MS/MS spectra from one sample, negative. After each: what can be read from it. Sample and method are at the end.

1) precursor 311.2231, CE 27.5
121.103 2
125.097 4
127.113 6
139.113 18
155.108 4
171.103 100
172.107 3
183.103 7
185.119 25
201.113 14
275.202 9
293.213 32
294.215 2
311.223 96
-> The ion is C18H31O4-.
Peak formulas, by exact mass: 127.113 = C8H15O-; 139.113 = C9H15O-; 155.108 = C9H15O2-; 171.103 = C9H15O3-; 183.103 = C10H15O3-; 185.119 = C10H17O3-; 201.113 = C10H17O4-; 275.202 = C18H27O2- (2 H2O lost); 293.213 = C18H29O3- (H2O lost); 311.223 = C18H31O4- precursor

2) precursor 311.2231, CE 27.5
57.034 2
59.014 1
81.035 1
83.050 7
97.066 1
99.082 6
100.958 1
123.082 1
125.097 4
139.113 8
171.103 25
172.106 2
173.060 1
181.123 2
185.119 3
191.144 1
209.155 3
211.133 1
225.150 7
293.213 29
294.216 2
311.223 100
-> The ion is C18H31O4-. Likely class: Fatty Acyls.
Peak formulas, by exact mass: 57.034 = C3H5O-; 59.014 = C2H3O2-; 81.035 = C5H5O-; 83.050 = C5H7O-; 99.082 = C6H11O-; 125.097 = C8H13O-; 139.113 = C9H15O-; 171.103 = C9H15O3-; 181.123 = C11H17O2-; 185.119 = C10H17O3-; 209.155 = C13H21O2-; 225.150 = C13H21O3- (C5H10O lost); 293.213 = C18H29O3- (H2O lost); 311.223 = C18H31O4- precursor

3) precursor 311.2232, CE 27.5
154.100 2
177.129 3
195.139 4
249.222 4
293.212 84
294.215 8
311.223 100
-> The ion is C18H31O4-. Likely class: Fatty Acyls.
Peak formulas, by exact mass: 195.139 = C12H19O2-; 249.222 = C17H29O- (CH2O3 lost); 293.212 = C18H29O3- (H2O lost); 311.223 = C18H31O4- precursor

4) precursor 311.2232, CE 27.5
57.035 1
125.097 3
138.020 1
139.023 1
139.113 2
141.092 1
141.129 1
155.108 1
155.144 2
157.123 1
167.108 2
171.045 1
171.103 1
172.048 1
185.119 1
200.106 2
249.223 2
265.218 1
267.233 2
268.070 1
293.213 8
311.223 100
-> The ion is C18H31O4-. Likely class: Fatty Acyls.
Peak formulas, by exact mass: 57.035 = C3H5O-; 125.097 = C8H13O-; 139.113 = C9H15O-; 141.092 = C8H13O2-; 141.129 = C9H17O-; 155.108 = C9H15O2-; 155.144 = C10H19O-; 157.123 = C9H17O2-; 167.108 = C10H15O2-; 171.103 = C9H15O3-; 185.119 = C10H17O3-; 249.223 = C17H29O- (CH2O3 lost); 265.218 = C17H29O2- (CH2O2 lost); 267.233 = C17H31O2- (CO2 lost); 293.213 = C18H29O3- (H2O lost); 311.223 = C18H31O4- precursor

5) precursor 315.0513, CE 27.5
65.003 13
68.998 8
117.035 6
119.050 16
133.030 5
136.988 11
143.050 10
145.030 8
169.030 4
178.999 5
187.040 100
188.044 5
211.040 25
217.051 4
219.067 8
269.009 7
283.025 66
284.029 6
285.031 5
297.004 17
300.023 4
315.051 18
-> C16H11O7-; most likely C16H12O7 as [M-H]-. No structure assigned.
Peak formulas, by exact mass: 65.003 = C4HO-; 68.998 = C3HO2-; 117.035 = C8H5O-; 119.050 = C8H7O-; 133.030 = C8H5O2-; 143.050 = C10H7O-; 145.030 = C9H5O2-; 187.040 = C11H7O3-; 211.040 = C13H7O3-; 217.051 = C12H9O4- (C4H2O3 lost); 315.051 = C16H11O7- precursor

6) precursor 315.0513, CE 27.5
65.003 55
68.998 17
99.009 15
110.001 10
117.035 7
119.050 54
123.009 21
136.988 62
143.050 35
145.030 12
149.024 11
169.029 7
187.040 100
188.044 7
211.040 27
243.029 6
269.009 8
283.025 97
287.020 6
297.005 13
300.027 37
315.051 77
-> C16H11O7-; most likely C16H12O7 as [M-H]-. No structure assigned.
Peak formulas, by exact mass: 65.003 = C4HO-; 68.998 = C3HO2-; 99.009 = C4H3O3-; 117.035 = C8H5O-; 119.050 = C8H7O-; 143.050 = C10H7O-; 145.030 = C9H5O2-; 149.024 = C8H5O3-; 187.040 = C11H7O3-; 211.040 = C13H7O3-; 243.029 = C13H7O5- (C3H4O2 lost); 300.027 = C15H8O7-•; 315.051 = C16H11O7- precursor

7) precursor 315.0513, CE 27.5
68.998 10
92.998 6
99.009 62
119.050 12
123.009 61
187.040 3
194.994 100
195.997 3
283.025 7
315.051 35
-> C16H11O7-; most likely C16H12O7 as [M-H]-. No structure assigned.
Peak formulas, by exact mass: 68.998 = C3HO2-; 99.009 = C4H3O3-; 119.050 = C8H7O-; 315.051 = C16H11O7- precursor

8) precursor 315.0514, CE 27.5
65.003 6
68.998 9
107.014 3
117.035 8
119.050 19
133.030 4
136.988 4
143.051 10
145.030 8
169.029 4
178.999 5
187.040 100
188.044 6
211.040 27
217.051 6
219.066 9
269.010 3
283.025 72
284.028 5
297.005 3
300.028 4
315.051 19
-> C16H11O7-; most likely C16H12O7 as [M-H]-. No structure assigned.
Peak formulas, by exact mass: 65.003 = C4HO-; 68.998 = C3HO2-; 117.035 = C8H5O-; 119.050 = C8H7O-; 133.030 = C8H5O2-; 143.051 = C10H7O-; 145.030 = C9H5O2-; 187.040 = C11H7O3-; 211.040 = C13H7O3-; 217.051 = C12H9O4- (C4H2O3 lost); 315.051 = C16H11O7- precursor

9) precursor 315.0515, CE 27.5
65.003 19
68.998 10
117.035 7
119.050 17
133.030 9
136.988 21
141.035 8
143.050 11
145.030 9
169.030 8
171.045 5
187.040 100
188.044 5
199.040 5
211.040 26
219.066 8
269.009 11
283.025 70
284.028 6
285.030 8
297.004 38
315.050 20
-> C16H11O7-; most likely C16H12O7 as [M-H]-. No structure assigned.
Peak formulas, by exact mass: 65.003 = C4HO-; 68.998 = C3HO2-; 117.035 = C8H5O-; 119.050 = C8H7O-; 133.030 = C8H5O2-; 143.050 = C10H7O-; 145.030 = C9H5O2-; 171.045 = C11H7O2-; 187.040 = C11H7O3-; 199.040 = C12H7O3-; 211.040 = C13H7O3-; 315.050 = C16H11O7- precursor

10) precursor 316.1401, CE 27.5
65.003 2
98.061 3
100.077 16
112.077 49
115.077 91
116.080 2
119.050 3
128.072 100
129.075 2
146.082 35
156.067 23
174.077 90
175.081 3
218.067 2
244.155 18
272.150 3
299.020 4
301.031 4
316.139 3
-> C14H22NO7-; most likely C14H23NO7 as [M-H]-. No structure assigned. Likely class: Carboxylic acids and derivatives.
Peak formulas, by exact mass: 100.077 = C5H10NO-; 112.077 = C6H10NO-; 115.077 = C6H11O2-; 128.072 = C6H10NO2-; 146.082 = C6H12NO3-; 156.067 = C7H10NO3-; 174.077 = C7H12NO4-; 244.155 = C12H22NO4- (C2O3 lost); 316.139 = C14H22NO7- precursor

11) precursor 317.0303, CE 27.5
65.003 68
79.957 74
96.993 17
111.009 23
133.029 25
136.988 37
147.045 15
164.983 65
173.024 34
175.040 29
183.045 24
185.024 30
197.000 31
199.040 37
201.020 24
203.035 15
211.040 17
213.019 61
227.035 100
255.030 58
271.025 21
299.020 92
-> The ion is C15H9O8-.
Peak formulas, by exact mass: 65.003 = C4HO-; 96.993 = C4HO3-; 111.009 = C5H3O3-; 133.029 = C8H5O2-; 183.045 = C12H7O2-; 199.040 = C12H7O3-; 203.035 = C11H7O4-; 211.040 = C13H7O3-; 227.035 = C13H7O4- (C2H2O4 lost)

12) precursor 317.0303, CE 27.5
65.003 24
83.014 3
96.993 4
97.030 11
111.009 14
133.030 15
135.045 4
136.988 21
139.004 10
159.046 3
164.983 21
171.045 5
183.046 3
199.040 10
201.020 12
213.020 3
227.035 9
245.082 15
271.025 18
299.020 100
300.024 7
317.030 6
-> The ion is C15H9O8-.
Peak formulas, by exact mass: 65.003 = C4HO-; 111.009 = C5H3O3-; 133.030 = C8H5O2-; 171.045 = C11H7O2-; 199.040 = C12H7O3-; 227.035 = C13H7O4- (C2H2O4 lost); 317.030 = C15H9O8- precursor

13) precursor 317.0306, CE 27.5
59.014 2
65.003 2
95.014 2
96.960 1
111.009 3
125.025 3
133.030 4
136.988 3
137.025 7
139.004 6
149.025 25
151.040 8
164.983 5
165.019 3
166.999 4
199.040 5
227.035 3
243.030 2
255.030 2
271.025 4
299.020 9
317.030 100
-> The ion is C15H9O8-.
Peak formulas, by exact mass: 65.003 = C4HO-; 95.014 = C5H3O2-; 111.009 = C5H3O3-; 133.030 = C8H5O2-; 137.025 = C7H5O3-; 149.025 = C8H5O3-; 165.019 = C8H5O4-; 199.040 = C12H7O3-; 227.035 = C13H7O4- (C2H2O4 lost); 243.030 = C13H7O5- (C2H2O3 lost); 317.030 = C15H9O8- precursor

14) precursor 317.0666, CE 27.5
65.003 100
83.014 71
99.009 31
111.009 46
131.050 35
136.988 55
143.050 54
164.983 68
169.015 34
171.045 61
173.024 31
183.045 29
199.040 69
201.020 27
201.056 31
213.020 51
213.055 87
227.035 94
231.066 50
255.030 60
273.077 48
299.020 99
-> C16H13O7-; most likely C16H14O7 as [M-H]-. No structure assigned.
Peak formulas, by exact mass: 65.003 = C4HO-; 83.014 = C4H3O2-; 99.009 = C4H3O3-; 111.009 = C5H3O3-; 131.050 = C9H7O-; 143.050 = C10H7O-; 169.015 = C7H5O5-; 171.045 = C11H7O2-; 183.045 = C12H7O2-; 199.040 = C12H7O3-; 201.056 = C12H9O3-; 213.055 = C13H9O3-; 227.035 = C13H7O4- (C3H6O3 lost); 231.066 = C13H11O4- (C3H2O3 lost); 273.077 = C15H13O5- (CO2 lost)

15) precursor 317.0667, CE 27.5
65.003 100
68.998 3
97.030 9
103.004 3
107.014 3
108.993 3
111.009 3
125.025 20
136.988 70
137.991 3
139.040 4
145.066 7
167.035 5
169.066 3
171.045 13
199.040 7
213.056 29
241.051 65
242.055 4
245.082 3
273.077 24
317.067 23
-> C16H13O7-; most likely C16H14O7 as [M-H]-. No structure assigned.
Peak formulas, by exact mass: 65.003 = C4HO-; 97.030 = C5H5O2-; 125.025 = C6H5O3-; 145.066 = C10H9O-; 167.035 = C8H7O4-; 171.045 = C11H7O2-; 199.040 = C12H7O3-; 213.056 = C13H9O3-; 241.051 = C14H9O4- (C2H4O3 lost); 273.077 = C15H13O5- (CO2 lost); 317.067 = C16H13O7- precursor

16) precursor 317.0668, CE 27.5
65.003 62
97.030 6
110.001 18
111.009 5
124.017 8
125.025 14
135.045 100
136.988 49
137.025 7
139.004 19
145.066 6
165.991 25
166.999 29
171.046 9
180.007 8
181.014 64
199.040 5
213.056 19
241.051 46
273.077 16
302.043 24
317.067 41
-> C16H13O7-; most likely C16H14O7 as [M-H]-. No structure assigned.
Peak formulas, by exact mass: 65.003 = C4HO-; 97.030 = C5H5O2-; 111.009 = C5H3O3-; 125.025 = C6H5O3-; 135.045 = C8H7O2-; 137.025 = C7H5O3-; 145.066 = C10H9O-; 171.046 = C11H7O2-; 181.014 = C8H5O5-; 199.040 = C12H7O3-; 213.056 = C13H9O3-; 241.051 = C14H9O4- (C2H4O3 lost); 273.077 = C15H13O5- (CO2 lost); 302.043 = C15H10O7-•; 317.067 = C16H13O7- precursor
Possible structures for C16H14O7 [M-H]- (probability): 0.26 COc1c(O)cc2c(c1O)C(=O)CC(c1cc(O)cc(O)c1)O2; 0.19 COc1c(O)cc2c(c1O)C(=O)CC(c1ccc(O)c(O)c1)O2; 0.55 other

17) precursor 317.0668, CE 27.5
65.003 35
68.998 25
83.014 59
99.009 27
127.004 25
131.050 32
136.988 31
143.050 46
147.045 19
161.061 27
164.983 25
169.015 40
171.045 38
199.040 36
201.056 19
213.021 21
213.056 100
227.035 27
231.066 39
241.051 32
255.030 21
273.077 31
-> C16H13O7-; most likely C16H14O7 as [M-H]-. No structure assigned.
Peak formulas, by exact mass: 65.003 = C4HO-; 68.998 = C3HO2-; 83.014 = C4H3O2-; 99.009 = C4H3O3-; 127.004 = C5H3O4-; 131.050 = C9H7O-; 143.050 = C10H7O-; 147.045 = C9H7O2-; 161.061 = C10H9O2-; 169.015 = C7H5O5-; 171.045 = C11H7O2-; 199.040 = C12H7O3-; 201.056 = C12H9O3-; 213.056 = C13H9O3-; 227.035 = C13H7O4- (C3H6O3 lost); 231.066 = C13H11O4- (C3H2O3 lost); 241.051 = C14H9O4- (C2H4O3 lost); 273.077 = C15H13O5- (CO2 lost)

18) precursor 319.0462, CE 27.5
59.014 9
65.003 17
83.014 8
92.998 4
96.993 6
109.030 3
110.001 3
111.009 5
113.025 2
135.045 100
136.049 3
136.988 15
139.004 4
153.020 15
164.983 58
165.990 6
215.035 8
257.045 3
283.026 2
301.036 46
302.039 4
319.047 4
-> The ion is C15H11O8-.
Peak formulas, by exact mass: 59.014 = C2H3O2-; 65.003 = C4HO-; 83.014 = C4H3O2-; 96.993 = C4HO3-; 111.009 = C5H3O3-; 135.045 = C8H7O2-; 153.020 = C7H5O4-; 215.035 = C12H7O4-; 301.036 = C15H9O7- (H2O lost); 319.047 = C15H11O8- precursor

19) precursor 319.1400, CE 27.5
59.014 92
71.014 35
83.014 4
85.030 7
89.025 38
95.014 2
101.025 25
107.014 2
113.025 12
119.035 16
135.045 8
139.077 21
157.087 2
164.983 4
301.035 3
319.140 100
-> The ion is C14H23O8-.
Peak formulas, by exact mass: 59.014 = C2H3O2-; 71.014 = C3H3O2-; 85.030 = C4H5O2-; 89.025 = C3H5O3-; 101.025 = C4H5O3-; 113.025 = C5H5O3-; 119.035 = C4H7O4-; 135.045 = C8H7O2-; 139.077 = C8H11O2-; 319.140 = C14H23O8- precursor

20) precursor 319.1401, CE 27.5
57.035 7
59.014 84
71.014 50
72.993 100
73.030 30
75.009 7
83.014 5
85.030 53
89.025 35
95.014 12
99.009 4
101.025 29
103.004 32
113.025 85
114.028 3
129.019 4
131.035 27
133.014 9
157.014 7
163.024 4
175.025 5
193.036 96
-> C14H23O8-; most likely C14H24O8 as [M-H]-. No structure assigned.
Peak formulas, by exact mass: 57.035 = C3H5O-; 59.014 = C2H3O2-; 71.014 = C3H3O2-; 72.993 = C2HO3-; 73.030 = C3H5O2-; 75.009 = C2H3O3-; 83.014 = C4H3O2-; 85.030 = C4H5O2-; 89.025 = C3H5O3-; 95.014 = C5H3O2-; 99.009 = C4H3O3-; 101.025 = C4H5O3-; 103.004 = C3H3O4-; 113.025 = C5H5O3-; 131.035 = C5H7O4-; 133.014 = C4H5O5-; 157.014 = C6H5O5-; 163.024 = C5H7O6-; 175.025 = C6H7O6-; 193.036 = C6H9O7-

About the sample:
Study organism: Scutellaria barbata
Mass spectrometer: Q Exactive
Title: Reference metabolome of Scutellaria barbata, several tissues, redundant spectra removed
